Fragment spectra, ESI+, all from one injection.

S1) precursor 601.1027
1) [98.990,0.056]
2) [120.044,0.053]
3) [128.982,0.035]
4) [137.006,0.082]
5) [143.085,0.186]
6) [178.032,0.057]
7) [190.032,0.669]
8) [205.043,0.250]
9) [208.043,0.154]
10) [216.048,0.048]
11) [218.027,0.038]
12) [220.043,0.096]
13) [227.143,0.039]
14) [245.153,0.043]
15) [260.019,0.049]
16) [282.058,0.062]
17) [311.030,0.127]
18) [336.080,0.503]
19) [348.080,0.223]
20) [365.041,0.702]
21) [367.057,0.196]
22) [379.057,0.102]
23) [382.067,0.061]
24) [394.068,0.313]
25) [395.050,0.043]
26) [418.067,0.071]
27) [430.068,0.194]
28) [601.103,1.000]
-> No confident match or formula. RT = 5.1 min

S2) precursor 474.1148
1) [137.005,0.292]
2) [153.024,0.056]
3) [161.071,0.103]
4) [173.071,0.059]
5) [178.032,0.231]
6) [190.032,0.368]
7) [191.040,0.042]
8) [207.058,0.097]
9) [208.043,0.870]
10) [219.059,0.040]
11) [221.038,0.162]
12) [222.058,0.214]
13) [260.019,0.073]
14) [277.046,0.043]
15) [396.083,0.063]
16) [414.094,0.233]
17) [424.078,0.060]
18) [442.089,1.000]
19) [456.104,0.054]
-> Likely formula C22H23N3O5S2 ([M+H]+, ion C22H24N3O5S2+). Confidence 0.98. RT = 4.8 min.
Peak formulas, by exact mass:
  137.005: C7H5OS+
  161.071: C9H9N2O+
  173.071: C10H9N2O+
  178.032: C9H8NOS+
  190.032: C10H8NOS+
  207.058: C10H11N2OS+
  208.043: C10H10NO2S+
  219.059: C11H11N2OS+
  222.058: C11H12NO2S+
  260.019: C13H10NOS2+
  277.046: C13H13N2OS2+ (C9H11NO4 lost)
  396.083: C20H18N3O2S2+ (C2H6O3 lost)
  414.094: C20H20N3O3S2+ (C2H4O2 lost)
  424.078: C21H18N3O3S2+ (CH6O2 lost)
  442.089: C21H20N3O4S2+ (CH4O lost)
  456.104: C22H22N3O4S2+ (H2O lost)

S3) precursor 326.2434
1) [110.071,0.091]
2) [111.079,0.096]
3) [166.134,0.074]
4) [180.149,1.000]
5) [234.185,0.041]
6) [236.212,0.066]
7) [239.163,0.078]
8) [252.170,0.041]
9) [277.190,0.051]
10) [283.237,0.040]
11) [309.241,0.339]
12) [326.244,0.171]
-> Likely formula C17H31N3O3 ([M+H]+, ion C17H32N3O3+). Confidence 0.75. RT = 4.4 min.
Peak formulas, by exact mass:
  110.071: C5H8N3+
  166.134: C9H16N3+ (C8H16O3 lost)
  180.149: C10H18N3+ (C7H14O3 lost)
  234.185: C15H24NO+ (C2H8N2O2 lost)
  236.212: C14H26N3+ (C3H6O3 lost)
  252.170: C13H22N3O2+ (C4H10O lost)
  277.190: C16H25N2O2+ (CH7NO lost)
  283.237: C16H31N2O2+ (HNCO lost)
  309.241: C17H31N3O2+•
  326.244: C17H32N3O3+ precursor

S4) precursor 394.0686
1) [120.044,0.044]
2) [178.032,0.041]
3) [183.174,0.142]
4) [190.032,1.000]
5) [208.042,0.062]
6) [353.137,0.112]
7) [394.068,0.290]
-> Ion formula C20H16N3O2S2+; adduct and structure open. Possibly formed in the source. Confidence 0.94. RT = 4.3 min.
Peak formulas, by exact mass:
  120.044: C7H6NO+
  178.032: C9H8NOS+
  190.032: C10H8NOS+
  208.042: C10H10NO2S+ (C10H6N2S lost)
  394.068: C20H16N3O2S2+ precursor

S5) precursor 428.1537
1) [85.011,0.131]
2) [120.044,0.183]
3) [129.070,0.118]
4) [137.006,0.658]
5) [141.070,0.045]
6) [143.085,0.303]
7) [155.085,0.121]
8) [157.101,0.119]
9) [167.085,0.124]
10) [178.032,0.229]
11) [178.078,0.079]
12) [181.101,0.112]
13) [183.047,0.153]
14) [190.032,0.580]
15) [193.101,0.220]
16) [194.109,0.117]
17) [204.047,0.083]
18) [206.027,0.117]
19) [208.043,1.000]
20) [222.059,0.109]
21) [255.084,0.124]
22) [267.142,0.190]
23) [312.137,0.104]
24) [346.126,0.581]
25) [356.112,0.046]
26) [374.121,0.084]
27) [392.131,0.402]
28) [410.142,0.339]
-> Likely formula C23H25NO5S ([M+H]+, ion C23H26NO5S+). Confidence 0.93. RT = 4.2 min.
Peak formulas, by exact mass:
  85.011: C4H5S+
  120.044: C7H6NO+
  129.070: C10H9+
  137.006: C7H5OS+
  141.070: C11H9+
  143.085: C11H11+
  155.085: C12H11+
  157.101: C12H13+
  167.085: C13H11+
  178.032: C9H8NOS+
  181.101: C14H13+
  183.047: C9H11O2S+
  190.032: C10H8NOS+
  193.101: C15H13+
  194.109: C15H14+•
  204.047: C11H10NOS+
  206.027: C10H8NO2S+
  208.043: C10H10NO2S+
  222.059: C11H12NO2S+
  255.084: C16H15OS+ (C7H11NO4 lost)
  312.137: C22H18NO+ (CH8O4S lost)
  346.126: C22H20NOS+ (CH6O4 lost)
  356.112: C23H18NOS+ (H8O4 lost)
  374.121: C23H20NO2S+ (3 H2O lost)
  392.131: C23H22NO3S+ (2 H2O lost)
  410.142: C23H24NO4S+ (H2O lost)

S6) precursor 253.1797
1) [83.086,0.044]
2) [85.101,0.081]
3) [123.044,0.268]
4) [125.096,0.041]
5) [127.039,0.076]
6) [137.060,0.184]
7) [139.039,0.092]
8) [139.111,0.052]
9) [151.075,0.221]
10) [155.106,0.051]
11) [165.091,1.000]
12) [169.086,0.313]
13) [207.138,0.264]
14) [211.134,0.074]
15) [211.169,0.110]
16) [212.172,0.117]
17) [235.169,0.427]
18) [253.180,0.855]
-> Likely formula C15H24O3 ([M+H]+, ion C15H25O3+). Confidence 0.97. RT = 4.4 min.
Peak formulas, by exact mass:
  83.086: C6H11+ (C9H14O3 lost)
  85.101: C6H13+ (C9H12O3 lost)
  123.044: C7H7O2+ (C8H18O lost)
  125.096: C8H13O+ (C7H12O2 lost)
  127.039: C6H7O3+ (C9H18 lost)
  137.060: C8H9O2+ (C7H16O lost)
  139.039: C7H7O3+ (C8H18 lost)
  139.111: C9H15O+ (C6H10O2 lost)
  151.075: C9H11O2+ (C6H14O lost)
  155.106: C9H15O2+ (C6H10O lost)
  165.091: C10H13O2+ (C5H12O lost)
  169.086: C9H13O3+ (C6H12 lost)
  207.138: C13H19O2+ (C2H6O lost)
  211.134: C12H19O3+ (C3H6 lost)
  211.169: C13H23O2+ (C2H2O lost)
  235.169: C15H23O2+ (H2O lost)
  253.180: C15H25O3+ precursor

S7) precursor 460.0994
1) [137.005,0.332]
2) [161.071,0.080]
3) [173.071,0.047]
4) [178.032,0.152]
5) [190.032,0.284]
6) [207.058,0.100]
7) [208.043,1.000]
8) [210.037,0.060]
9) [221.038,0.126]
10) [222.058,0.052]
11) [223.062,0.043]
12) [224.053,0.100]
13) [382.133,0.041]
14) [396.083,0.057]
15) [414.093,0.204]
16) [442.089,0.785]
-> Likely formula C21H21N3O5S2 ([M+H]+, ion C21H22N3O5S2+). Confidence 0.94. RT = 4.4 min.
Peak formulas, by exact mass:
  137.005: C7H5OS+
  161.071: C9H9N2O+
  173.071: C10H9N2O+
  178.032: C9H8NOS+
  190.032: C10H8NOS+
  207.058: C10H11N2OS+
  208.043: C10H10NO2S+
  222.058: C11H12NO2S+
  223.062: C12H15S2+
  224.053: C14H10NS+
  396.083: C20H18N3O2S2+ (CH2O2 + H2O lost)
  414.093: C20H20N3O3S2+ (CH2O2 lost)
  442.089: C21H20N3O4S2+ (H2O lost)

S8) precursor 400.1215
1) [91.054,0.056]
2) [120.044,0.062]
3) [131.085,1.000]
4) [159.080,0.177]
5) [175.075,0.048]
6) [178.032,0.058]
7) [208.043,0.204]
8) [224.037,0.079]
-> Level 4: C21H21NO5S | [M+H]+. RT = 4.7 min.
Peak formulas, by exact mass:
  91.054: C7H7+
  120.044: C7H6NO+
  131.085: C10H11+
  159.080: C11H11O+
  175.075: C11H11O2+
  178.032: C9H8NOS+
  208.043: C10H10NO2S+ (C11H12O3 lost)
  224.037: C10H10NO3S+ (C11H12O2 lost)

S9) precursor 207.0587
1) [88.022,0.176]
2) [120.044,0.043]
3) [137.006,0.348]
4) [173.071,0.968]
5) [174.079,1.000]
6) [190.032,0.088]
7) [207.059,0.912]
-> Likely formula C10H10N2OS ([M+H]+, ion C10H11N2OS+). Confidence 0.95. RT = 4.4 min.
Peak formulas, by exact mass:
  88.022: C3H6NS+ (C7H5NO lost)
  120.044: C7H6NO+ (C3H5NS lost)
  137.006: C7H5OS+ (C3H6N2 lost)
  173.071: C10H9N2O+ (H2S lost)
  174.079: C10H10N2O+•
  190.032: C10H8NOS+ (NH3 lost)
  207.059: C10H11N2OS+ precursor

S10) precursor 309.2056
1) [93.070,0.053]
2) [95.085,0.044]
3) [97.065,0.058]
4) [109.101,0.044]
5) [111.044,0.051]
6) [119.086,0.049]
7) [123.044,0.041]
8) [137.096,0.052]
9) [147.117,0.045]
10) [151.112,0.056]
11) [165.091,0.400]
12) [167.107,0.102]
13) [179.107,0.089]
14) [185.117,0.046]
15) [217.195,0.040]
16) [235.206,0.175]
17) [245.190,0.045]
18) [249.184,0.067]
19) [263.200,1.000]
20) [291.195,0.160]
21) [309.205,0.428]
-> Ion formula probably C18H29O4+. Confidence 0.88. RT = 4.2 min.
Peak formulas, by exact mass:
  93.070: C7H9+
  95.085: C7H11+
  97.065: C6H9O+
  109.101: C8H13+
  111.044: C6H7O2+ (C12H22O2 lost)
  119.086: C9H11+ (C9H18O4 lost)
  123.044: C7H7O2+ (C11H22O2 lost)
  137.096: C9H13O+ (C9H16O3 lost)
  147.117: C11H15+ (C7H14O4 lost)
  151.112: C10H15O+ (C8H14O3 lost)
  165.091: C10H13O2+ (C8H16O2 lost)
  167.107: C10H15O2+ (C8H14O2 lost)
  179.107: C11H15O2+ (C7H14O2 lost)
  185.117: C10H17O3+ (C8H12O lost)
  217.195: C16H25+ (C2H4O4 lost)
  235.206: C16H27O+ (C2H2O3 lost)
  245.190: C17H25O+ (CH2O2 + H2O lost)
  249.184: C16H25O2+ (C2H4O2 lost)
  263.200: C17H27O2+ (CH2O2 lost)
  291.195: C18H27O3+ (H2O lost)
  309.205: C18H29O4+ precursor

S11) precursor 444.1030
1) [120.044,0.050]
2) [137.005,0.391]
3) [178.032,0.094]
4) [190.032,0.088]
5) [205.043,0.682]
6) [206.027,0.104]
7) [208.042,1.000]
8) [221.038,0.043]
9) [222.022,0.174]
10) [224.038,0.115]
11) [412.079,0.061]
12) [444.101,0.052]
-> Likely formula C21H21N3O4S2 ([M+H]+, ion C21H22N3O4S2+). Confidence 0.94. RT = 4.3 min.
Peak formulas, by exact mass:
  120.044: C7H6NO+
  137.005: C7H5OS+
  178.032: C9H8NOS+
  190.032: C10H8NOS+
  205.043: C10H9N2OS+
  206.027: C10H8NO2S+
  208.042: C10H10NO2S+
  222.022: C10H8NO3S+
  224.038: C10H10NO3S+
  412.079: C20H18N3O3S2+ (CH4O lost)
  444.101: C21H22N3O4S2+ precursor

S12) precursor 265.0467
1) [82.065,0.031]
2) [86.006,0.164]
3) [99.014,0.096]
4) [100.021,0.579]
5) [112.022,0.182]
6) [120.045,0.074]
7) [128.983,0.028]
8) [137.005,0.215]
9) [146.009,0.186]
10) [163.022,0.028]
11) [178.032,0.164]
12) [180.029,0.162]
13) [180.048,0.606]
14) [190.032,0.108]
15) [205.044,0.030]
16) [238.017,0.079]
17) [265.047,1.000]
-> Likely formula C12H12N2OS2 ([M+H]+, ion C12H13N2OS2+). Confidence 0.98. RT = 4.5 min.
Candidates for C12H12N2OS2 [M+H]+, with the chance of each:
  Oc1ccccc1C1=NC(C2N=CCS2)CS1 (in silico): 0.15
  none of these: 0.85
Peak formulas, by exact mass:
  82.065: C5H8N+ (C7H5NOS2 lost)
  86.006: C3H4NS+ (C9H9NOS lost)
  100.021: C4H6NS+ (C8H7NOS lost)
  112.022: C5H6NS+ (C7H7NOS lost)
  120.045: C7H6NO+ (C5H7NS2 lost)
  128.983: C5H5S2+ (C7H8N2O lost)
  137.005: C7H5OS+ (C5H8N2S lost)
  146.009: C5H8NS2+ (C7H5NO lost)
  163.022: C9H7OS+ (C3H6N2S lost)
  178.032: C9H8NOS+ (C3H5NS lost)
  180.048: C9H10NOS+ (C3H3NS lost)
  190.032: C10H8NOS+ (C2H5NS lost)
  205.044: C10H9N2OS+ (C2H4S lost)
  265.047: C12H13N2OS2+ precursor

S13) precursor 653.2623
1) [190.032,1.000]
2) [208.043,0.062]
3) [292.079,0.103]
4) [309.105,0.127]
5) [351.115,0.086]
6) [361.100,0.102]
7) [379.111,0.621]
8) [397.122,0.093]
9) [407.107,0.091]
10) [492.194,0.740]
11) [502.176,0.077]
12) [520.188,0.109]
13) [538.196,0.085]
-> Unknown. RT = 4.5 min

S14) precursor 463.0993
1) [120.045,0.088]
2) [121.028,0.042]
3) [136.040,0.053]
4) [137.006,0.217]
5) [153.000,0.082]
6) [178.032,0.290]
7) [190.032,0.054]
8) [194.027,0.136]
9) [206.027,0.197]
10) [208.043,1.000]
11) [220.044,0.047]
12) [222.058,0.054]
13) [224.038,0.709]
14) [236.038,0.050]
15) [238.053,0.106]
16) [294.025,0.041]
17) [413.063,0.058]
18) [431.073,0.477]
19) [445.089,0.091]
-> Likely formula C21H22N2O6S2 ([M+H]+, ion C21H23N2O6S2+). Confidence 0.94. RT = 4.3 min.
Peak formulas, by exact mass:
  120.045: C7H6NO+
  121.028: C7H5O2+
  136.040: C7H6NO2+
  137.006: C7H5OS+
  153.000: C7H5O2S+
  178.032: C9H8NOS+
  190.032: C10H8NOS+
  194.027: C9H8NO2S+
  206.027: C10H8NO2S+
  208.043: C10H10NO2S+
  220.044: C11H10NO2S+
  222.058: C11H12NO2S+
  224.038: C10H10NO3S+
  236.038: C11H10NO3S+
  238.053: C11H12NO3S+
  294.025: C13H12NO3S2+ (C8H11NO3 lost)
  413.063: C20H17N2O4S2+ (CH6O2 lost)
  431.073: C20H19N2O5S2+ (CH4O lost)
  445.089: C21H21N2O5S2+ (H2O lost)

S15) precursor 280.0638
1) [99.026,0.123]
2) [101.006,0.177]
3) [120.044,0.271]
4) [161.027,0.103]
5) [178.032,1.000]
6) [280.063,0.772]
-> Likely formula C13H13NO4S ([M+H]+, ion C13H14NO4S+). Confidence 0.81. RT = 4.6 min.
Candidates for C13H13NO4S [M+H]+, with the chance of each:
  COC(=O)CC(=O)C1CSC(c2ccccc2O)=N1 (in silico): 0.08
  COC(=O)C1CSC(c2ccccc2OC(C)=O)=N1: 0.04
  none of these: 0.88
Peak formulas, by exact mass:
  99.026: C5H7S+ (C8H7NO4 lost)
  101.006: C4H5OS+ (C9H9NO3 lost)
  120.044: C7H6NO+ (C6H8O3S lost)
  161.027: C6H9O3S+ (C7H5NO lost)
  178.032: C9H8NOS+ (C4H6O3 lost)
  280.063: C13H14NO4S+ precursor

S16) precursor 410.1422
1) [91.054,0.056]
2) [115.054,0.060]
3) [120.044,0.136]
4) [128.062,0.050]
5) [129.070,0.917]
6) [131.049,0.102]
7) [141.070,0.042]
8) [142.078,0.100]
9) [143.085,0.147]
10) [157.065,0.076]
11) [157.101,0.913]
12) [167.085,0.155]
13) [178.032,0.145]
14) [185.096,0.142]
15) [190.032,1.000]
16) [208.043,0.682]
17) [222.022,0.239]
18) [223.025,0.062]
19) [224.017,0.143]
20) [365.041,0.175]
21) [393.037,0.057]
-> Ion formula C23H24NO4S+; adduct and structure open. Confidence 0.94. RT = 5.1 min.
Peak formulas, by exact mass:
  91.054: C7H7+
  115.054: C9H7+
  120.044: C7H6NO+
  129.070: C10H9+
  131.049: C9H7O+
  141.070: C11H9+
  142.078: C11H10+•
  143.085: C11H11+
  157.065: C11H9O+
  157.101: C12H13+
  167.085: C13H11+
  178.032: C9H8NOS+
  185.096: C13H13O+
  190.032: C10H8NOS+
  208.043: C10H10NO2S+
  222.022: C10H8NO3S+ (C13H16O lost)

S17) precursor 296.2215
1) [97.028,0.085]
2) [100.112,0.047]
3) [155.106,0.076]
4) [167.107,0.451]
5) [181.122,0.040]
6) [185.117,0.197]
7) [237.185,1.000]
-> Ion formula C17H30NO3+; adduct and structure open. Confidence 0.94. RT = 4.5 min.
Peak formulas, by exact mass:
  97.028: C5H5O2+ (C12H25NO lost)
  100.112: C6H14N+ (C11H16O3 lost)
  155.106: C9H15O2+ (C8H15NO lost)
  167.107: C10H15O2+ (C7H15NO lost)
  181.122: C11H17O2+ (C6H13NO lost)
  185.117: C10H17O3+ (C7H13N lost)
  237.185: C15H25O2+ (C2H5NO lost)

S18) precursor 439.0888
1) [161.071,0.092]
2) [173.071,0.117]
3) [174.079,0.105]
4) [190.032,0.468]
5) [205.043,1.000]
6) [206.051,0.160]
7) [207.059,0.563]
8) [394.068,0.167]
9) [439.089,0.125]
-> Likely formula C21H18N4O3S2 ([M+H]+, ion C21H19N4O3S2+). Confidence 0.93. RT = 4.6 min.
Peak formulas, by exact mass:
  161.071: C9H9N2O+
  173.071: C10H9N2O+
  174.079: C10H10N2O+•
  190.032: C10H8NOS+
  205.043: C10H9N2OS+
  206.051: C10H10N2OS+•
  207.059: C10H11N2OS+
  394.068: C20H16N3O2S2+ (CH3NO lost)
  439.089: C21H19N4O3S2+ precursor

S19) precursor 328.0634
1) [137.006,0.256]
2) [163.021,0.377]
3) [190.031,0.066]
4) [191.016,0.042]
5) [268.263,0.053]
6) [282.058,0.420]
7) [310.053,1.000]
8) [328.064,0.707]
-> Likely formula C17H13NO4S ([M+H]+, ion C17H14NO4S+). Confidence 0.92. RT = 4.8 min.
Candidates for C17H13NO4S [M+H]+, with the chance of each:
  O=C(O)Cc1sc(-c2ccc(O)cc2)nc1-c1ccc(O)cc1 (in silico): 0.12
  2-(2,5-dioxo-1-phenylpyrrolidin-3-yl)sulfanylbenzoic acid, O=C(O)c1ccccc1SC1CC(=O)N(c2ccccc2)C1=O: 0.10
  none of these: 0.78
Peak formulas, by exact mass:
  137.006: C7H5OS+ (C10H9NO3 lost)
  163.021: C9H7OS+ (C8H7NO3 lost)
  190.031: C10H8NOS+ (C7H6O3 lost)
  191.016: C10H7O2S+ (C7H7NO2 lost)
  282.058: C16H12NO2S+ (CH2O2 lost)
  310.053: C17H12NO3S+ (H2O lost)
  328.064: C17H14NO4S+ precursor

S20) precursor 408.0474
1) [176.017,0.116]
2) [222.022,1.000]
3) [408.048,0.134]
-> No annotation. RT = 5.1 min

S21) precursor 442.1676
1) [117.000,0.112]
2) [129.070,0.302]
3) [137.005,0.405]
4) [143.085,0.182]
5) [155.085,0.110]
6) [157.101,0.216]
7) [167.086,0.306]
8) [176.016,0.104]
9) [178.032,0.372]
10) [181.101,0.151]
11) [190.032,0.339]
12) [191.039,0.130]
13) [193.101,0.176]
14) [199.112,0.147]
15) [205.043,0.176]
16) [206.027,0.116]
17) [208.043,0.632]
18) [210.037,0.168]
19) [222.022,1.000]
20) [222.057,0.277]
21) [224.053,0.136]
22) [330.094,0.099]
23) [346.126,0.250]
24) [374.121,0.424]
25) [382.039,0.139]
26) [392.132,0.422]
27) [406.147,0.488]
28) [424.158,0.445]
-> Likely formula C24H27NO5S ([M+H]+, ion C24H28NO5S+). Confidence 0.96. RT = 4.7 min.
Peak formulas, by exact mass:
  117.000: C4H5O2S+
  129.070: C10H9+
  137.005: C7H5OS+
  143.085: C11H11+
  155.085: C12H11+
  157.101: C12H13+
  167.086: C13H11+
  176.016: C9H6NOS+
  178.032: C9H8NOS+
  181.101: C14H13+
  190.032: C10H8NOS+
  191.039: C10H9NOS+•
  193.101: C15H13+
  199.112: C14H15O+
  206.027: C10H8NO2S+
  208.043: C10H10NO2S+
  210.037: C13H8NS+
  222.022: C10H8NO3S+
  224.053: C14H10NS+
  330.094: C21H16NOS+ (C3H12O4 lost)
  346.126: C22H20NOS+ (C2H8O4 lost)
  374.121: C23H20NO2S+ (CH8O3 lost)
  392.132: C23H22NO3S+ (CH6O2 lost)
  406.147: C24H24NO3S+ (2 H2O lost)
  424.158: C24H26NO4S+ (H2O lost)

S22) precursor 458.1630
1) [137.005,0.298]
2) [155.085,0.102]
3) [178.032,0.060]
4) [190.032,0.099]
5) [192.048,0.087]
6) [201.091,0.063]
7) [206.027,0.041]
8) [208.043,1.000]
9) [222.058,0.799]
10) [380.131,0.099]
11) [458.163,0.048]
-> Likely formula C24H27NO6S ([M+H]+, ion C24H28NO6S+). Class: Benzene and substituted derivatives. Confidence 0.95. RT = 4.5 min.
Peak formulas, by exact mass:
  137.005: C7H5OS+
  155.085: C12H11+
  178.032: C9H8NOS+
  190.032: C10H8NOS+
  192.048: C10H10NOS+
  201.091: C13H13O2+
  206.027: C10H8NO2S+
  208.043: C10H10NO2S+
  222.058: C11H12NO2S+
  380.131: C22H22NO3S+ (C2H6O3 lost)
  458.163: C24H28NO6S+ precursor

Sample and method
Sample origin: Pseudomonas
Mass spectrometer: Q Exactive
This injection: fraction: 3
Title: Fractions Pseudomonas
Tags: Bioactivity guided fractionation
